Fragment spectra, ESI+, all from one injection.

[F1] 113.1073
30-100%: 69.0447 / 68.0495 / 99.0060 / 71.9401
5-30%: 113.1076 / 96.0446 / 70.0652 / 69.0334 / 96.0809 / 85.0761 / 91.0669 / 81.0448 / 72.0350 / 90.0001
Ion formula C6H13N2+; adduct and structure open. Eluted at 63 s.
Fragment ions: 68.0495 C4H6N+; 69.0447 C3H5N2+; 70.0652 C4H8N+; 85.0761 C4H9N2+; 96.0809 C6H10N+; 113.1076 precursor

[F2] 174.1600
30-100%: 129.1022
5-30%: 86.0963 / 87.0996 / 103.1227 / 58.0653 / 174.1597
Ion formula C8H20N3O+; adduct and structure open. Eluted at 65 s.
Fragment ions: 58.0653 C3H8N+; 86.0963 C5H12N+; 103.1227 C5H15N2+; 129.1022 C6H13N2O+; 174.1597 precursor

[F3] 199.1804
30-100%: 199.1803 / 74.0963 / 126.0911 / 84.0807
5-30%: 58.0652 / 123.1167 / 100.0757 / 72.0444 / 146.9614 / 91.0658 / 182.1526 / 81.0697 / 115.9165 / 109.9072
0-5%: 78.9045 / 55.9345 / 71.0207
Ion formula C11H23N2O+; adduct and structure open. Eluted at 65 s.
Chance of each structure for C11H22N2O [M+H]+: 2-amino-N,N-diethylcyclohexane-1-carboxamide, CCN(CC)C(=O)C1CCCCC1N 0.08; N-(2,2,6,6-tetramethylpiperidin-4-yl)acetamide, CC(=O)NC1CC(C)(C)NC(C)(C)C1 0.05; something else 0.87
Fragment ions: 58.0652 C3H8N+; 72.0444 C3H6NO+; 74.0963 C4H12N+; 81.0697 C6H9+; 84.0807 C5H10N+; 100.0757 C5H10NO+; 123.1167 C9H15+; 126.0911 C7H12NO+; 199.1803 precursor

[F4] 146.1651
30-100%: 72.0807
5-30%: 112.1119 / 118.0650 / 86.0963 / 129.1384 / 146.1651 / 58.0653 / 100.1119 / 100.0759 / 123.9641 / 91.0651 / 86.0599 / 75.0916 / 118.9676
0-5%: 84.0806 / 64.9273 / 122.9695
Best structure, with high confidence: spermidine, NCCCCNCCCN (C7H19N3, [M+H]+). Eluted at 66 s.
Chance of each structure for C7H19N3 [M+H]+: spermidine, NCCCCNCCCN 0.91; something else 0.09
Fragment ions: 58.0653 C3H8N+; 72.0807 C4H10N+ from *CCCCN; 75.0916 C3H11N2+; 86.0963 C5H12N+; 100.1119 C6H14N+; 129.1384 C7H17N2+; 146.1651 precursor

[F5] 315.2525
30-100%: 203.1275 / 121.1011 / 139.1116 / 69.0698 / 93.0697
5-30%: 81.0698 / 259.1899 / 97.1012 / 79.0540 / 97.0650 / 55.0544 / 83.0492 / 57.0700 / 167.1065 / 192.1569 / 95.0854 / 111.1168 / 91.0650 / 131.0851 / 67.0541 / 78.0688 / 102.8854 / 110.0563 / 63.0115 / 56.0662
[M+H]+ of Dibutyl sebacate (C18H34O4); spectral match. CCCCOC(=O)CCCCCCCCC(=O)OCCCC. Eluted at 68 s.
Fragment ions: 55.0544 C4H7+; 57.0700 C4H9+ from *CCCC; 67.0541 C5H7+; 69.0698 C5H9+; 79.0540 C6H7+; 81.0698 C6H9+; 83.0492 C5H7O+; 93.0697 C7H9+; 95.0854 C7H11+; 97.0650 C6H9O+; 97.1012 C7H13+; 111.1168 C8H15+; 121.1011 C9H13+; 131.0851 C10H11+; 139.1116 C9H15O+; 167.1065 C10H15O2+; 203.1275 C10H19O4+; 259.1899 C14H27O4+ from *OC(=O)CCCCCCCCC(=O)OCCCC

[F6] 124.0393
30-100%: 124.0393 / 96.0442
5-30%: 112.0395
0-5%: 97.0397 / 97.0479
Ion C6H6NO2+, likely [M+H]+ of C6H5NO2; structure open. Eluted at 70 s.
Fragment ions: 96.0442 C5H6NO+; 124.0393 precursor

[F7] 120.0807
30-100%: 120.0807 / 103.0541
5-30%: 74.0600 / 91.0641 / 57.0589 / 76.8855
Ion formula C8H10N+; adduct and structure open. Eluted at 72 s.
Fragment ions: 103.0541 C8H7+; 120.0807 precursor

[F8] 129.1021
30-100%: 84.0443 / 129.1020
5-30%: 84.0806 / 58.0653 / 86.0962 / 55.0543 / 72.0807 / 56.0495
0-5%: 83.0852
Ion formula C6H13N2O+; adduct and structure open. Eluted at 72 s.
Fragment ions: 55.0543 C4H7+; 56.0495 C3H6N+; 58.0653 C3H8N+; 72.0807 C4H10N+; 84.0443 C4H6NO+; 84.0806 C5H10N+; 86.0962 C5H12N+; 129.1020 precursor

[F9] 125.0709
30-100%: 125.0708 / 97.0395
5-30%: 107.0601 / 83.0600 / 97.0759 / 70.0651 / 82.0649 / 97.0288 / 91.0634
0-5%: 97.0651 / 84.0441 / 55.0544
Ion formula C6H9N2O+; adduct and structure open. Eluted at 74 s.
Chance of each structure for C6H8N2O [M+H]+: 4-prop-2-enyl-1,3-dihydroimidazol-2-one, C=CCc1c[nH]c(=O)[nH]1 0.06; 4-prop-2-enyl-1,2-dihydropyrazol-3-one, C=CCc1c[nH][nH]c1=O 0.05; something else 0.89
Fragment ions: 55.0544 C4H7+; 70.0651 C4H8N+; 82.0649 C5H8N+; 83.0600 C4H7N2+; 84.0441 C4H6NO+; 97.0395 C4H5N2O+; 97.0759 C5H9N2+; 107.0601 C6H7N2+; 125.0708 precursor

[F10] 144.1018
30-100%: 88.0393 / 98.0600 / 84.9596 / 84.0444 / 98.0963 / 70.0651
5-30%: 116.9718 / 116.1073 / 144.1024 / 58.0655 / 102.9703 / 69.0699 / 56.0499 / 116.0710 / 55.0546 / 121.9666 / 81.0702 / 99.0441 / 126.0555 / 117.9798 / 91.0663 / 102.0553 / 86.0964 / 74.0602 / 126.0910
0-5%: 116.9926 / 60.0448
Ion formula C7H14NO2+; adduct and structure open. Eluted at 75 s.
Fragment ions: 55.0546 C4H7+; 56.0499 C3H6N+; 58.0655 C3H8N+; 60.0448 C2H6NO+; 69.0699 C5H9+; 70.0651 C4H8N+; 74.0602 C3H8NO+; 81.0702 C6H9+; 84.0444 C4H6NO+; 86.0964 C5H12N+; 88.0393 C3H6NO2+; 98.0600 C5H8NO+; 98.0963 C6H12N+; 99.0441 C5H7O2+; 102.0553 C4H8NO2+; 116.0710 C5H10NO2+; 116.1073 C6H14NO+; 126.0910 C7H12NO+; 144.1024 precursor

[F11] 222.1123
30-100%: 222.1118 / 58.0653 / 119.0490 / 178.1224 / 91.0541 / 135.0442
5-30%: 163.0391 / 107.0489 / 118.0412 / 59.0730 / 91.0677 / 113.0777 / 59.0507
Ion formula C12H16NO3+; adduct and structure open. Eluted at 76 s.
Fragment ions: 58.0653 C3H8N+; 91.0541 C7H7+; 107.0489 C7H7O+; 118.0412 C8H6O+•; 119.0490 C8H7O+; 135.0442 C8H7O2+; 163.0391 C9H7O3+; 178.1224 C11H16NO+; 222.1118 precursor

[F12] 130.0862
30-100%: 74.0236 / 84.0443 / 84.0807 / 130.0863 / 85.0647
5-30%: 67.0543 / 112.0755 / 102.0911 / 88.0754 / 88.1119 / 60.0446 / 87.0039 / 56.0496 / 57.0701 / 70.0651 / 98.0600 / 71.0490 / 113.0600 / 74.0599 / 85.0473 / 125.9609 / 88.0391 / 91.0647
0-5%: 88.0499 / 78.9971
Ion formula C6H12NO2+; adduct and structure open. Likely class: Carboxylic acids and derivatives. Eluted at 77 s.
Chance of each structure for C6H13NO3 [M+H-H2O]+: Hydroxyisoleucine, CC(O)C(C)C(N)C(=O)O 0.10; 2-amino-4-hydroxyhexanoic acid, CCC(O)CC(N)C(=O)O 0.05; something else 0.85
Fragment ions: 56.0496 C3H6N+; 57.0701 C4H9+; 60.0446 C2H6NO+; 67.0543 C5H7+; 70.0651 C4H8N+; 71.0490 C4H7O+; 74.0236 C2H4NO2+; 74.0599 C3H8NO+; 84.0443 C4H6NO+; 84.0807 C5H10N+; 85.0647 C5H9O+; 88.0391 C3H6NO2+; 88.0754 C4H10NO+; 98.0600 C5H8NO+; 102.0911 C5H12NO+; 112.0755 C6H10NO+; 113.0600 C6H9O2+; 130.0863 precursor

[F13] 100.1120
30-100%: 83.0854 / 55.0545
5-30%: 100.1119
Ion formula C6H14N+; adduct and structure open. Likely class: Organonitrogen compounds. Eluted at 82 s.
Fragment ions: 55.0545 C4H7+; 83.0854 C6H11+; 100.1119 precursor

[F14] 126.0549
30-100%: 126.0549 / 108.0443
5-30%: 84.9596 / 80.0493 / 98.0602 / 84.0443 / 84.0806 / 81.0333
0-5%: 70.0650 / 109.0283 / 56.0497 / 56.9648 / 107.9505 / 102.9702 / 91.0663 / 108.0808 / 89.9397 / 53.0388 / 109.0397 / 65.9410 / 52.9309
Ion C6H8NO2+, likely [M+H]+ of C6H7NO2; structure open. Eluted at 82 s.
Chance of each structure for C6H7NO2 [M+H]+: 4-aminobenzene-1,3-diol, Nc1ccc(O)cc1O 0.14; 4-Aminocatechol, Nc1ccc(O)c(O)c1 0.12; 3-aminobenzene-1,2-diol, Nc1cccc(O)c1O 0.07; 2-aminobenzene-1,3-diol, Nc1c(O)cccc1O 0.05; aminohydroquinone, Nc1cc(O)ccc1O 0.04; something else 0.58
Fragment ions: 53.0388 C4H5+; 56.0497 C3H6N+; 70.0650 C4H8N+; 80.0493 C5H6N+; 81.0333 C5H5O+; 84.0443 C4H6NO+; 98.0602 C5H8NO+; 108.0443 C6H6NO+; 109.0283 C6H5O2+; 126.0549 precursor

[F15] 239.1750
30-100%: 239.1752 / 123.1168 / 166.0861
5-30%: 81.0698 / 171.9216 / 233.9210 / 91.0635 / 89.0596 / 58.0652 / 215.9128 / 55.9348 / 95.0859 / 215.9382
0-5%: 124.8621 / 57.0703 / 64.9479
Ion C13H23N2O2+, likely [M+H]+ of C13H22N2O2; structure open. Eluted at 87 s.
Chance of each structure for C13H22N2O2 [M+H]+: 1-(2,2,6,6-tetramethylpiperidin-4-yl)pyrrolidine-2,5-dione, CC1(C)CC(N2C(=O)CCC2=O)CC(C)(C)N1 0.49; 1-(2,2,6,6-tetramethylpiperidin-4-yl)pyrrolidine-2,4-dione, CC1(C)CC(N2CC(=O)CC2=O)CC(C)(C)N1 0.12; 3-(2,2,6,6-tetramethylpiperidin-4-yl)pyrrolidine-2,5-dione, CC1(C)CC(C2CC(=O)NC2=O)CC(C)(C)N1 0.04; something else 0.35
Fragment ions: 57.0703 C4H9+; 58.0652 C3H8N+; 81.0698 C6H9+; 95.0859 C7H11+; 123.1168 C9H15+; 166.0861 C9H12NO2+; 239.1752 precursor

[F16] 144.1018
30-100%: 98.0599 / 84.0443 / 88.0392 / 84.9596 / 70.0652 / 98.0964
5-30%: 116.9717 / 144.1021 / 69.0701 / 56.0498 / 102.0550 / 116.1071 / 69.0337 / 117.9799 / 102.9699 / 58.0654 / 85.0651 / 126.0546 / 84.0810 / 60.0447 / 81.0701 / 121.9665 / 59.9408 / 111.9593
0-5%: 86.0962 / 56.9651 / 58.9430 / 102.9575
Ion formula C7H14NO2+; adduct and structure open. Eluted at 95 s.
Fragment ions: 56.0498 C3H6N+; 58.0654 C3H8N+; 60.0447 C2H6NO+; 69.0337 C4H5O+; 69.0701 C5H9+; 70.0652 C4H8N+; 81.0701 C6H9+; 84.0443 C4H6NO+; 84.0810 C5H10N+; 85.0651 C5H9O+; 86.0962 C5H12N+; 88.0392 C3H6NO2+; 98.0599 C5H8NO+; 98.0964 C6H12N+; 102.0550 C4H8NO2+; 116.1071 C6H14NO+; 144.1021 precursor

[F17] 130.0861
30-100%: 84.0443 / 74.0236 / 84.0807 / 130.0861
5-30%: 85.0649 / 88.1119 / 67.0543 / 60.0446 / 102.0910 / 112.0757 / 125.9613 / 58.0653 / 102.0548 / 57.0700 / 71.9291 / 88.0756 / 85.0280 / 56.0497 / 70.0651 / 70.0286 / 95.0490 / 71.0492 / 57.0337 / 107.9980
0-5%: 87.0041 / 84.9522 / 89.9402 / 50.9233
Ion formula C6H12NO2+; adduct and structure open. Eluted at 97 s.
Chance of each structure for C6H13NO3 [M+H-H2O]+: Hydroxyisoleucine, CC(O)C(C)C(N)C(=O)O 0.10; 2-amino-4-hydroxyhexanoic acid, CCC(O)CC(N)C(=O)O 0.05; something else 0.85
Fragment ions: 56.0497 C3H6N+; 57.0337 C3H5O+; 57.0700 C4H9+; 58.0653 C3H8N+; 60.0446 C2H6NO+; 67.0543 C5H7+; 70.0286 C3H4NO+; 70.0651 C4H8N+; 71.0492 C4H7O+; 74.0236 C2H4NO2+; 84.0443 C4H6NO+; 84.0807 C5H10N+; 85.0280 C4H5O2+; 85.0649 C5H9O+; 88.0756 C4H10NO+; 95.0490 C6H7O+; 102.0548 C4H8NO2+; 102.0910 C5H12NO+; 112.0757 C6H10NO+; 130.0861 precursor

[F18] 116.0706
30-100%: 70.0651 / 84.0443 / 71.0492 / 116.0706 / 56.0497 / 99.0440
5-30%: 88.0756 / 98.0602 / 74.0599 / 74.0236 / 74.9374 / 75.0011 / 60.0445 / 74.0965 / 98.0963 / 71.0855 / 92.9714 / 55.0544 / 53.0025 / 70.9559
Ion formula C5H10NO2+; adduct and structure open. Eluted at 97 s.
Fragment ions: 53.0025 C3HO+; 55.0544 C4H7+; 56.0497 C3H6N+; 60.0445 C2H6NO+; 70.0651 C4H8N+; 71.0492 C4H7O+; 74.0236 C2H4NO2+; 74.0599 C3H8NO+; 84.0443 C4H6NO+; 88.0756 C4H10NO+; 98.0602 C5H8NO+; 99.0440 C5H7O2+; 116.0706 precursor

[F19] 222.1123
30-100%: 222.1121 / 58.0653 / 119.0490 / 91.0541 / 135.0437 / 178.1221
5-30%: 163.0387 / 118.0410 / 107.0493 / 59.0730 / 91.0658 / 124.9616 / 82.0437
Ion formula C12H16NO3+; adduct and structure open. Eluted at 99 s.
Fragment ions: 58.0653 C3H8N+; 91.0541 C7H7+; 107.0493 C7H7O+; 118.0410 C8H6O+•; 119.0490 C8H7O+; 135.0437 C8H7O2+; 163.0387 C9H7O3+; 178.1221 C11H16NO+; 222.1121 precursor

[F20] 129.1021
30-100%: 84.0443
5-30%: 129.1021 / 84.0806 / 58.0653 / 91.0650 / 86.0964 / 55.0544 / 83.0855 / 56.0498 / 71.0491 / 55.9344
Ion formula C6H13N2O+; adduct and structure open. Eluted at 100 s.
Fragment ions: 55.0544 C4H7+; 56.0498 C3H6N+; 58.0653 C3H8N+; 71.0491 C4H7O+; 84.0443 C4H6NO+; 84.0806 C5H10N+; 86.0964 C5H12N+; 129.1021 precursor

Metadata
Sample origin: Mus musculus
Acquired on: Q Exactive
Genotype: Baat knockout
Extract: 70% methanol
Material: gallbladder
Project: BAAT knockout mouse metabolome
